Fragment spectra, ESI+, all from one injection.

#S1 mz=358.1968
116.0702 100 C5H10NO2+
199.1063 58 C9H15N2O3+
358.1981 44 C16H28N3O6+ (precursor)
227.1040 42 C13H13N3O+•
110.0712 30 C5H8N3+
243.1329 24 C11H19N2O4+
86.0949 16
255.0857 16 C12H15O6+
149.1196 15 C10H15N+•
229.1536 15 C11H21N2O3+
129.1042 13
154.0480 13
201.0355 12
175.1213 11 C11H15N2+
Identity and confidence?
C16H28N3O6+; most likely C16H27N3O6 as [M+H]+. No structure assigned. Retention 112 s.

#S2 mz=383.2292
229.1542 100 C11H21N2O3+
110.0721 81
86.0966 53 C5H12N+
286.1746 49 C13H24N3O4+ (loss of C5H7NO)
383.2292 47 C18H31N4O5+ (precursor)
155.0828 30
363.1753 30
217.1169 29 C9H17N2O4+
259.1369 26
363.6758 25
315.1498 25
84.0450 23 C4H6NO+
127.0841 20
266.1198 20
Best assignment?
C18H31N4O5+; most likely C18H30N4O5 as [M+H]+. No structure assigned. Retention 131 s.
Structure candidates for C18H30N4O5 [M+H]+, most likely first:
CCC(C)C(NC(=O)C1CCCN1C(=O)CNC(=O)C1CCCN1)C(=O)O (in silico), p=6%
CC(C)CC(NC(=O)C1CCCN1C(=O)CNC(=O)C1CCCN1)C(=O)O (in silico), p=4%
none of these, p=90%

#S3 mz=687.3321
229.1555 100
440.2536 54
217.0820 50
120.0824 43 C5H11FNO+
230.1567 41
189.0887 37
212.1072 36
207.1109 30
167.0820 28
535.2587 27
171.0698 26
678.8281 25
166.0814 25
243.1382 23
Which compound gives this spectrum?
Formula C35H40F2N10O3 ([M+H]+), rings plus double bonds: 20. No structure assigned. Retention 162 s.

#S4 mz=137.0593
137.0605 100 C8H9O2+ (precursor)
93.0685 89 C7H9+ (loss of CO2)
91.0547 26 C7H7+ (loss of CH2O2)
119.0483 9 C8H7O+ (loss of H2O)
118.9267 8
120.0440 8
90.9045 4
100.9410 4
What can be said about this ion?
Composition C8H9O2+; not identified further. Retention 173 s.

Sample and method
Organism listed for the study: Homo sapiens
Acquired on: maXis
Sample: material: culture supernatant; extract: SPE, 100% methanol elution; setting: aerobic; medium: brain heart infusion broth; strain: Actinomyces sp. F0332; method: C18 reverse phase, positive ESI, maXis Impact HD
Project: HMP cultures full set
Keywords: bacteria, cultures, gut
